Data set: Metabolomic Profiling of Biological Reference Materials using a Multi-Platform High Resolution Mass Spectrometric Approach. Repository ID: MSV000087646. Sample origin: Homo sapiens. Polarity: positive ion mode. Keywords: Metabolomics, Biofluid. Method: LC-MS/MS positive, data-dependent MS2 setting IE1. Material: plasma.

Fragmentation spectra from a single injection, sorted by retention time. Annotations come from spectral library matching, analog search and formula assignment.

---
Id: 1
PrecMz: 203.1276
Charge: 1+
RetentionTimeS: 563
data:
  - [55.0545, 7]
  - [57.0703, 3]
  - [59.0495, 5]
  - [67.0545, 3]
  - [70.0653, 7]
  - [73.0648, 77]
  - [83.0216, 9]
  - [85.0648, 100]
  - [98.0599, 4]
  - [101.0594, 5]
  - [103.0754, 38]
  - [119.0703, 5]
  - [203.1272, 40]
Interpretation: Ion formula C10H19O4+; adduct and structure open.
Possible structures for C10H18O4 [M+H]+ (probability): 1,4-Butanediol diglycidyl ether, C(CCOCC1CO1)COCC1CO1, p=0.18; none of these, p=0.82
Peak assignments: 55.0545 C4H7+ (loss of C6H12O4); 59.0495 C3H7O+ (loss of C7H12O3); 73.0648 C4H9O+ (loss of C6H10O3); 85.0648 C5H9O+ (loss of C5H10O3); 101.0594 C5H9O2+ (loss of C5H10O2); 103.0754 C5H11O2+ (loss of C5H8O2); 119.0703 C5H11O3+ (loss of C5H8O); 203.1272 C10H19O4+ (precursor)

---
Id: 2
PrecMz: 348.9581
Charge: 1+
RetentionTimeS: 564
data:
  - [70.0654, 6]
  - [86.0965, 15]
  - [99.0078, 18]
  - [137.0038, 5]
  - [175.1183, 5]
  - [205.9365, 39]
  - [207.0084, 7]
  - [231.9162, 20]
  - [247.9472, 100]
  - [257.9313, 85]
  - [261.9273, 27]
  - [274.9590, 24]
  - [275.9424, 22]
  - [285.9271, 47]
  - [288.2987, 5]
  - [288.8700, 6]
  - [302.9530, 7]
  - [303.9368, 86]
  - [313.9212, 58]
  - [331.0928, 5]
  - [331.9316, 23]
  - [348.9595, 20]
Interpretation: Likely formula C11H10BrClN2O4 ([M+H]+, ion C11H11BrClN2O4+).
Peak assignments: 70.0654 C4H8N+; 99.0078 C4H3O3+; 205.9365 C6H6BrClN+ (loss of C5H5NO4); 231.9162 C7H4BrClNO+ (loss of C4H7NO3); 247.9472 C8H8BrClNO+ (loss of C3H3NO3); 257.9313 C9H6BrClNO+ (loss of C2H5NO3); 261.9273 C8H6BrClNO2+ (loss of C3H5NO2); 274.9590 C9H9BrClN2O+ (loss of C2H2O3); 275.9424 C9H8BrClNO2+ (loss of C2H3NO2); 285.9271 C10H6BrClNO2+ (loss of CH5NO2); 302.9530 C10H9BrClN2O2+ (loss of CH2O2); 303.9368 C10H8BrClNO3+ (loss of CH3NO); 313.9212 C11H6BrClNO3+ (loss of H2O + NH3); 331.9316 C11H8BrClNO4+ (loss of NH3); 348.9595 C11H11BrClN2O4+ (precursor)

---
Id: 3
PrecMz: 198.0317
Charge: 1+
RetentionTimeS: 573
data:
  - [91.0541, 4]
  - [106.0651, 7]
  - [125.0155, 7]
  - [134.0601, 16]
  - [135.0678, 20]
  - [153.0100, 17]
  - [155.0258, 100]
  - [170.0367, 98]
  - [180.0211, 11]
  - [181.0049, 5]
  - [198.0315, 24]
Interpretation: Ion formula C9H9ClNO2+; adduct and structure open.
Possible structures for C9H10ClNO3 [M+H-H2O]+ (probability): 3-Chlorotyrosine, NC(Cc1ccc(O)c(Cl)c1)C(=O)O, p=0.30; none of these, p=0.70
Peak assignments: 91.0541 C7H7+ (loss of C2H2ClNO2); 106.0651 C7H8N+ (loss of C2HClO2); 125.0155 C7H6Cl+ (loss of C2H3NO2); 134.0601 C8H8NO+ (loss of CHClO); 135.0678 C8H9NO+•; 153.0100 C8H6ClO+ (loss of CH3NO); 155.0258 C8H8ClO+ (loss of HNCO); 170.0367 C8H9ClNO+ (loss of CO); 180.0211 C9H7ClNO+ (loss of H2O); 181.0049 C9H6ClO2+ (loss of NH3); 198.0315 C9H9ClNO2+ (precursor)

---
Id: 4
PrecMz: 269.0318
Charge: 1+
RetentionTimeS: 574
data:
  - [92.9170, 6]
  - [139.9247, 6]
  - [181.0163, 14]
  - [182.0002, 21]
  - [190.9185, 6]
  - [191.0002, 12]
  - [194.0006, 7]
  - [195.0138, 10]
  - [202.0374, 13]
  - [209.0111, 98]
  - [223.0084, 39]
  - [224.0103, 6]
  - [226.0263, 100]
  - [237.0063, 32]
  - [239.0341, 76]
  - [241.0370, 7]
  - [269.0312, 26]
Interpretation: Likely formula C11H9ClN2O4 ([M+H]+, ion C11H10ClN2O4+).
Peak assignments: 181.0163 C8H6ClN2O+ (loss of C3H4O3); 182.0002 C8H5ClNO2+ (loss of C3H5NO2); 191.0002 C9H4ClN2O+ (loss of C2H6O3); 194.0006 C9H5ClNO2+ (loss of C2H5NO2); 202.0374 C10H6N2O3+•; 209.0111 C9H6ClN2O2+ (loss of C2H4O2); 226.0263 C10H9ClNO3+ (loss of HNCO); 237.0063 C10H6ClN2O3+ (loss of CH4O); 269.0312 C11H10ClN2O4+ (precursor)

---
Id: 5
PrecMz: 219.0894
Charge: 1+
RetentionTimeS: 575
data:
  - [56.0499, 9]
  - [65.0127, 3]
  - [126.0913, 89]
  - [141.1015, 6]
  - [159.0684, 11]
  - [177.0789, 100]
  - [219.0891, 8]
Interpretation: Likely formula C9H15ClN2O2 ([M+H]+, ion C9H16ClN2O2+).
Peak assignments: 56.0499 C3H6N+ (loss of C6H10ClNO2); 126.0913 C7H12NO+ (loss of C2H4ClNO); 141.1015 C7H13N2O+ (loss of C2H3ClO); 159.0684 C7H12ClN2+ (loss of C2H4O2); 177.0789 C7H14ClN2O+ (loss of C2H2O); 219.0891 C9H16ClN2O2+ (precursor)

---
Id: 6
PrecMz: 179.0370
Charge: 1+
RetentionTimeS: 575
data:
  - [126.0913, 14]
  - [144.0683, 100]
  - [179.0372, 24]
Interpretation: Ion formula C9H8ClN2+; adduct and structure open.
Possible structures for C9H7ClN2 [M+H]+ (probability): 5-chloroquinolin-8-amine, Nc1ccc(Cl)c2cccnc12, p=0.13; none of these, p=0.87
Peak assignments: 144.0683 C9H8N2+•; 179.0372 C9H8ClN2+ (precursor)

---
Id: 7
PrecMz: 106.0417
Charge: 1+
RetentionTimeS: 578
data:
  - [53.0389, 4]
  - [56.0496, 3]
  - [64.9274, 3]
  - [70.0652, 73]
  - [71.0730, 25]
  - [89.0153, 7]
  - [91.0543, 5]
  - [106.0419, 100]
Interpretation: Likely formula C4H8ClN ([M+H]+, ion C4H9ClN+).
Possible structures for C4H8ClN [M+H]+ (probability): 1-chlorobutan-2-imine, CCC(=N)CCl, p=0.13; 3-chlorobut-2-en-2-amine, CC(N)=C(C)Cl, p=0.13; 3-chloro-2-methylprop-1-en-1-amine, CC(=CN)CCl, p=0.07; 1-chloro-2-methylprop-1-en-1-amine, CC(C)=C(N)Cl, p=0.05; none of these, p=0.62
Peak assignments: 53.0389 C4H5+ (loss of H4ClN); 56.0496 C3H6N+ (loss of CH3Cl); 70.0652 C4H8N+ (loss of HCl); 89.0153 C4H6Cl+ (loss of NH3); 106.0419 C4H9ClN+ (precursor)

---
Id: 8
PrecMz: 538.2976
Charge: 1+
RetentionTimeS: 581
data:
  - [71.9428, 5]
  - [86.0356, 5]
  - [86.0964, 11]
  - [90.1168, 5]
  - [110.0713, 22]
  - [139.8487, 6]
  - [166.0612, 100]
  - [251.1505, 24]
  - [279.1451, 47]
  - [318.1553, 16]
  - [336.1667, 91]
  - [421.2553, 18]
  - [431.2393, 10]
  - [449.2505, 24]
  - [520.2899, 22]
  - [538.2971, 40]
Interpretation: Likely formula C24H39N7O7 ([M+H]+, ion C24H40N7O7+). Class: Polypeptides.
Peak assignments: 86.0964 C5H12N+; 110.0713 C5H8N3+; 166.0612 C7H8N3O2+; 251.1505 C12H19N4O2+; 279.1451 C13H19N4O3+; 336.1667 C15H22N5O4+; 421.2553 C20H33N6O4+ (loss of C4H7NO3); 431.2393 C21H31N6O4+ (loss of C3H9NO3); 449.2505 C21H33N6O5+ (loss of C3H7NO2); 538.2971 C24H40N7O7+ (precursor)

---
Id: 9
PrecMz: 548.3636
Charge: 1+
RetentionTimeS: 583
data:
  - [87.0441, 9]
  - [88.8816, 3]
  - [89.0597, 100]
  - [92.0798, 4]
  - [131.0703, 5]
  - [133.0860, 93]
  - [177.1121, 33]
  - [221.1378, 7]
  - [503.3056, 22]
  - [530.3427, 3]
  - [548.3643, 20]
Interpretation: Likely formula C24H50O12 ([M+NH4]+, ion C24H54NO12+). Class: Organooxygen compounds.
Possible structures for C24H50O12 [M+NH4]+ (probability): CCOCCOCCOCCOCCOCCOCCOCCOCCOCCOCCOCCO (in silico), p=0.13; none of these, p=0.87
Peak assignments: 87.0441 C4H7O2+; 89.0597 C4H9O2+; 131.0703 C6H11O3+; 133.0860 C6H13O3+; 177.1121 C8H17O4+; 221.1378 C10H21O5+; 503.3056 C22H47O12+ (loss of C2H7N); 548.3643 C24H54NO12+ (precursor)

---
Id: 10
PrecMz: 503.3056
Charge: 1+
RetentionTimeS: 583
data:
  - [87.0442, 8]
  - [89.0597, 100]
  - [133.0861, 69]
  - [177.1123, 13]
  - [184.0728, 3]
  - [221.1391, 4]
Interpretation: Level 2: undecaethylene glycol | C22H46O12 | [M+H]+ | OCCOCCOCCOCCOCCOCCOCCOCCOCCOCCOCCO. (Organooxygen compounds) May be an in-source fragment of 9.
Peak assignments: 87.0442 C4H7O2+; 89.0597 C4H9O2+; 133.0861 C6H13O3+; 177.1123 C8H17O4+; 221.1391 C10H21O5+

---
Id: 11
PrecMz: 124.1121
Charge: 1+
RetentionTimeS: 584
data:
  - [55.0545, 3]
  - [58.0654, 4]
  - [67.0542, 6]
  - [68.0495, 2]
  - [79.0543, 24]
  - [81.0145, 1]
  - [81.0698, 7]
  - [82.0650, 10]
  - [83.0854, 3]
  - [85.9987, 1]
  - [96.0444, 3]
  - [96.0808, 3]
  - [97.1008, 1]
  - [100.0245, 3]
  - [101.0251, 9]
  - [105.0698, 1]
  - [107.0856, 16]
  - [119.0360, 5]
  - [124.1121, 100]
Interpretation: Ion formula C8H14N+; adduct and structure open.
Peak assignments: 55.0545 C4H7+ (loss of C4H7N); 58.0654 C3H8N+ (loss of C5H6); 67.0542 C5H7+ (loss of C3H7N); 68.0495 C4H6N+ (loss of C4H8); 79.0543 C6H7+ (loss of C2H7N); 81.0698 C6H9+ (loss of C2H5N); 82.0650 C5H8N+ (loss of C3H6); 83.0854 C6H11+ (loss of C2H3N); 96.0808 C6H10N+ (loss of C2H4); 97.1008 C7H13+ (loss of HCN); 107.0856 C8H11+ (loss of NH3); 124.1121 C8H14N+ (precursor)

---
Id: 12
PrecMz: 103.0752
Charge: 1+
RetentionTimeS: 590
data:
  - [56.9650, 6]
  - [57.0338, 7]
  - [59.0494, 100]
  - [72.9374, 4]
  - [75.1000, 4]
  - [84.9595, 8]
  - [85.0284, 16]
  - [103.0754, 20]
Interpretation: Ion formula C5H11O2+; adduct and structure open. Possibly formed in the source.
Peak assignments: 57.0338 C3H5O+ (loss of C2H6O); 59.0494 C3H7O+ (loss of C2H4O); 103.0754 C5H11O2+ (precursor)

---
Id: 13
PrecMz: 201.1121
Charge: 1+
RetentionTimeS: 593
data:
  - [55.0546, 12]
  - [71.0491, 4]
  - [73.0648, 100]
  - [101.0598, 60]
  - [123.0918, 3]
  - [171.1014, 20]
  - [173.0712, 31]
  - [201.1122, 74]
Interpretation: Ion formula C10H17O4+; adduct and structure open.
Peak assignments: 55.0546 C4H7+ (loss of C6H10O4); 73.0648 C4H9O+ (loss of C6H8O3); 101.0598 C5H9O2+ (loss of C5H8O2); 171.1014 C9H15O3+ (loss of CH2O); 201.1122 C10H17O4+ (precursor)

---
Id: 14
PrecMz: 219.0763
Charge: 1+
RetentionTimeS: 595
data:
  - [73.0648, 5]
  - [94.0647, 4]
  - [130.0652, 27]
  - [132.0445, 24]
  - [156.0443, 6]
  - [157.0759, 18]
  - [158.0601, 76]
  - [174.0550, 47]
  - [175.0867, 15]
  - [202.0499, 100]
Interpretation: Likely formula C11H10N2O3 ([M+H]+, ion C11H11N2O3+).
Possible structures for C11H10N2O3 [M+H]+ (probability): 2-amino-3-(2-oxoindol-3-yl)propanoic acid, NC(CC1=c2ccccc2=NC1=O)C(=O)O, p=0.15; 2-amino-2-(4-oxo-1H-quinolin-3-yl)acetic acid, NC(C(=O)O)c1c[nH]c2ccccc2c1=O, p=0.05; 2-amino-3-(1H-indol-3-yl)-3-oxopropanoic acid, NC(C(=O)O)C(=O)c1c[nH]c2ccccc12, p=0.04; none of these, p=0.76
Peak assignments: 130.0652 C9H8N+ (loss of C2H3NO3); 132.0445 C8H6NO+ (loss of C3H5NO2); 156.0443 C10H6NO+ (loss of CH5NO2); 157.0759 C10H9N2+ (loss of CH2O3); 158.0601 C10H8NO+ (loss of CH3NO2); 174.0550 C10H8NO2+ (loss of CH3NO); 175.0867 C10H11N2O+ (loss of CO2); 202.0499 C11H8NO3+ (loss of NH3)

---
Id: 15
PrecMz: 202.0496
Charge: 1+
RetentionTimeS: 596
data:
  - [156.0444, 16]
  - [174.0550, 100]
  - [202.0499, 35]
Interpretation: Ion formula C11H8NO3+; adduct and structure open.
Peak assignments: 156.0444 C10H6NO+ (loss of CH2O2); 174.0550 C10H8NO2+ (loss of CO); 202.0499 C11H8NO3+ (precursor)

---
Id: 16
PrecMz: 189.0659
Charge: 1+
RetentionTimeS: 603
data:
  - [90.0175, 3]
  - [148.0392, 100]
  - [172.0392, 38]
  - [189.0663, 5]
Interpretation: Ion formula C10H9N2O2+; adduct and structure open.
Peak assignments: 148.0392 C8H6NO2+ (loss of C2H3N); 172.0392 C10H6NO2+ (loss of NH3); 189.0663 C10H9N2O2+ (precursor)

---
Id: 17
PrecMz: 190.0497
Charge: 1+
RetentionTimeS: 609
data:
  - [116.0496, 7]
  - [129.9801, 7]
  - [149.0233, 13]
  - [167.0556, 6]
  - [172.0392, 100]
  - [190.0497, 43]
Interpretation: Likely formula C10H7NO3 ([M+H]+, ion C10H8NO3+).
Peak assignments: 116.0496 C8H6N+ (loss of C2H2O3); 149.0233 C8H5O3+ (loss of C2H3N); 172.0392 C10H6NO2+ (loss of H2O); 190.0497 C10H8NO3+ (precursor)

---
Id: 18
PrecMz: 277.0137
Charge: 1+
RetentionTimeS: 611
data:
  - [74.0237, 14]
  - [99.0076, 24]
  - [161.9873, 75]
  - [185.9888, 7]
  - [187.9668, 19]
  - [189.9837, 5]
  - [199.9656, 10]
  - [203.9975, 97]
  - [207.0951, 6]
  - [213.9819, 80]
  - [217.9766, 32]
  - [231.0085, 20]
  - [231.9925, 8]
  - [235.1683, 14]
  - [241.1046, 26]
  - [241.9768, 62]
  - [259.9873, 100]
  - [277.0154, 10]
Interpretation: Likely formula C10H10Cl2N2O3 ([M+H]+, ion C10H11Cl2N2O3+). Class: Organooxygen compounds.
Possible structures for C10H10Cl2N2O3 [M+H]+ (probability): Nc1cc(Cl)c(Cl)cc1C(=O)CC(N)C(=O)O (in silico), p=0.06; Nc1c(Cl)cc(Cl)cc1C(=O)CC(N)C(=O)O (in silico), p=0.06; none of these, p=0.88
Peak assignments: 74.0237 C2H4NO2+; 99.0076 C4H3O3+ (loss of C6H8Cl2N2); 161.9873 C6H6Cl2N+ (loss of C4H5NO3); 187.9668 C7H4Cl2NO+ (loss of C3H7NO2); 199.9656 C8H4Cl2NO+ (loss of C2H7NO2); 203.9975 C8H8Cl2NO+ (loss of C2H3NO2); 213.9819 C9H6Cl2NO+ (loss of CH5NO2); 217.9766 C8H6Cl2NO2+ (loss of C2H5NO); 231.0085 C9H9Cl2N2O+ (loss of CH2O2); 231.9925 C9H8Cl2NO2+ (loss of CH3NO); 241.9768 C10H6Cl2NO2+ (loss of H2O + NH3); 259.9873 C10H8Cl2NO3+ (loss of NH3); 277.0154 C10H11Cl2N2O3+ (precursor)
